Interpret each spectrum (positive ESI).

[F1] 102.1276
(102.1274;100) <C6H16N+ (precursor)>
(74.0959;22) <C4H12N+>
(63.0321;6)
(61.0289;7)
(59.0601;4)
(58.0649;12) <C3H8N+>
(58.0290;5)
(53.0015;5)
Ion C6H16N+, likely [M+H]+ of C6H15N; structure open. Estimated probability 0.99. Retention time: 26.3 min.
Candidates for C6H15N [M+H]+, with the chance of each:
Triethylamine, CCN(CC)CC: 46%
hexylamine, CCCCCCN: 18%
methanidyl(pentan-2-yl)azanium, [CH2-][NH2+]C(C)CCC: 6%
other: 30%

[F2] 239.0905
(239.0894;19) <C12H15O5+ (precursor)>
(222.0858;11)
(221.1896;14)
(221.0811;100) <C12H13O4+>
(217.1557;10)
(207.0620;22)
(206.0579;20) <C11H10O4+•>
(196.0747;12)
(193.0846;51)
(188.0471;10) <C11H8O3+•>
(179.1444;9)
(179.0337;9) <C9H7O4+>
(163.0381;10) <C9H7O3+>
(147.0446;9) <C9H7O2+>
(144.9812;12)
(139.1118;9) <C9H15O+>
(135.0438;26) <C8H7O2+>
(133.0639;24) <C9H9O+>
(131.0481;11)
(91.0546;9) <C7H7+>
(57.0697;9) <C4H9+>
(55.0533;10) <C4H7+>
The ion is C12H15O5+. Estimated probability 1.00. Retention time: 26.5 min.

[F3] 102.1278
(102.1279;100) <C6H16N+ (precursor)>
(100.0758;5)
(97.0285;6)
(74.0966;22) <C4H12N+>
(72.0950;5)
(72.0829;12)
(59.0694;5)
(58.0659;10) <C3H8N+>
(53.9969;6)
(46.0651;8) <C2H8N+>
Ion C6H16N+, likely [M+H]+ of C6H15N; structure open. Estimated probability 0.95. Retention time: 26.1 min.
Candidates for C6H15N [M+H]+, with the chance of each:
Triethylamine, CCN(CC)CC: 46%
hexylamine, CCCCCCN: 18%
methanidyl(pentan-2-yl)azanium, [CH2-][NH2+]C(C)CCC: 7%
other: 29%

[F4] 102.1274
(102.1277;100) <C6H16N+ (precursor)>
(97.0283;6)
(74.0958;15) <C4H12N+>
(72.0817;4) <C4H10N+>
(59.0693;5)
(58.0648;61) <C3H8N+>
(53.9969;3)
(46.0687;3)
Ion C6H16N+, likely [M+H]+ of C6H15N; structure open. Estimated probability 0.95. Retention time: 26.2 min.
Candidates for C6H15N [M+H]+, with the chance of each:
Triethylamine, CCN(CC)CC: 36%
other: 64%

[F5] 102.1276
(102.1276;100) <C6H16N+ (precursor)>
(98.0607;4)
(85.0259;5)
(75.0996;5)
(73.0875;3)
(72.0804;4) <C4H10N+>
(70.0375;3)
(58.0655;25) <C3H8N+>
(46.0644;4) <C2H8N+>
Ion C6H16N+, likely [M+H]+ of C6H15N; structure open. Class: Organonitrogen compounds. Estimated probability 0.98. Retention time: 26.9 min.
Candidates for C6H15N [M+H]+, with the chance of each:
Triethylamine, CCN(CC)CC: 39%
hexylamine, CCCCCCN: 7%
N,N-dimethylbutylamine, CCCCN(C)C: 4%
1,3-Dimethylbutylamine, CC(C)CC(C)N: 3%
other: 47%

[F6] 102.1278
(102.1274;100) <C6H16N+ (precursor)>
(100.0760;4)
(88.0218;6)
(74.0960;4) <C4H12N+>
(72.0801;3) <C4H10N+>
(61.0371;4)
(58.0659;14) <C3H8N+>
(58.0276;4)
Ion C6H16N+, likely [M+H]+ of C6H15N; structure open. Estimated probability 0.92. Retention time: 26.6 min.
Candidates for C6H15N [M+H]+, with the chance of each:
Triethylamine, CCN(CC)CC: 37%
other: 63%

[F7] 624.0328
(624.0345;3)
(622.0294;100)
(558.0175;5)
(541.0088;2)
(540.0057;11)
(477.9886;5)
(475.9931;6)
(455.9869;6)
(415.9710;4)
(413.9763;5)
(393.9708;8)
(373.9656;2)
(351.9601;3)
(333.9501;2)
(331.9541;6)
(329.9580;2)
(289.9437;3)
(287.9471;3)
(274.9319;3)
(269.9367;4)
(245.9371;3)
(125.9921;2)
Unknown. Retention time: 26.8 min.

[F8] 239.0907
(239.0881;7)
(222.0870;12)
(221.1233;7)
(221.0799;100) <C12H13O4+>
(220.0690;8)
(196.0743;10)
(193.0852;36) <C11H13O3+>
(181.1216;14)
(179.0710;10) <C10H11O3+>
(167.0334;8) <C8H7O4+>
(163.0350;11)
(161.1302;8)
(161.0604;9) <C10H9O2+>
(140.9505;19)
(135.0439;12) <C8H7O2+>
(133.1032;8)
(133.0672;8)
(129.0713;12)
(126.9712;9)
(118.0423;9)
(105.0679;12)
(103.0541;8) <C8H7+>
The ion is C12H15O5+. Estimated probability 1.00. Retention time: 26.7 min.

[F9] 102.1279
(102.1283;100) <C6H16N+ (precursor)>
(88.0249;9)
(74.0970;11) <C4H12N+>
(72.0817;6) <C4H10N+>
(61.0281;14)
(60.0230;4)
(58.0657;44) <C3H8N+>
(46.0655;20) <C2H8N+>
Ion C6H16N+, likely [M+H]+ of C6H15N; structure open. Estimated probability 0.99. Retention time: 26.6 min.
Candidates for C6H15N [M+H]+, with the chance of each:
Triethylamine, CCN(CC)CC: 40%
other: 60%

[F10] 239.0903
(239.0906;26) <C12H15O5+ (precursor)>
(222.0837;14)
(221.0813;100) <C12H13O4+>
(220.0644;8)
(206.1648;8)
(206.0547;29)
(205.0509;10)
(193.0843;38)
(178.0629;9)
(173.9860;9)
(165.0904;8) <C10H13O2+>
(161.0604;12) <C10H9O2+>
(160.9902;9)
(160.0504;8)
(147.0450;8) <C9H7O2+>
(135.0445;12) <C8H7O2+>
(132.9599;10)
(123.1158;11)
(109.0647;8) <C7H9O+>
(107.0536;9)
(104.0815;10)
(102.0473;15) <C8H6+•>
The ion is C12H15O5+. Estimated probability 0.99. Retention time: 25.7 min.

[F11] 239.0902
(239.0916;10) <C12H15O5+ (precursor)>
(222.0831;9)
(221.0809;100) <C12H13O4+>
(197.0751;6)
(193.0859;23) <C11H13O3+>
(180.1363;6)
(174.0322;6)
(172.9791;6)
(133.0646;10) <C9H9O+>
(122.9573;6)
(122.0741;6)
(118.0427;11)
(114.0542;6)
(107.0250;5)
(105.0354;7)
(103.0535;7) <C8H7+>
(102.0476;11)
(95.0674;6)
(93.0693;7) <C7H9+>
(78.0486;8)
(67.0555;7)
(57.0751;8)
The ion is C12H15O5+. Estimated probability 0.98. Retention time: 26.5 min.

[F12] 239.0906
(239.0908;16) <C12H15O5+ (precursor)>
(223.0619;10)
(222.9998;11)
(222.0832;18)
(221.0804;100) <C12H13O4+>
(220.0675;16)
(195.0390;21)
(193.0868;21) <C11H13O3+>
(179.0699;17) <C10H11O3+>
(163.0433;14)
(156.0770;10)
(149.1308;10)
(147.0436;12) <C9H7O2+>
(121.0271;12)
(119.0415;12)
(118.0408;27) <C8H6O+•>
(106.0640;12)
(104.0621;18) <C8H8+•>
(103.0545;22) <C8H7+>
(102.1286;22)
(102.0462;10) <C8H6+•>
(88.9685;10)
The ion is C12H15O5+. Estimated probability 1.00. Retention time: 26.6 min.
Candidates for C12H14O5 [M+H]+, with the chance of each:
3,4,5-Trimethoxycinnamic acid, COc1cc(C=CC(=O)O)cc(OC)c1OC: 9%
Radicinol, CC=Cc1cc2c(c(=O)o1)C(O)C(O)C(C)O2: 4%
other: 87%

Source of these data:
Species: Stereospermum acuminatissimum
Study design: Dereplication of iridoid-type compounds in an extract of Stereospermum acuminatissimum using GNPS molecular networking.
Title: extraction of irridoids from stereospermum genus.
Accession: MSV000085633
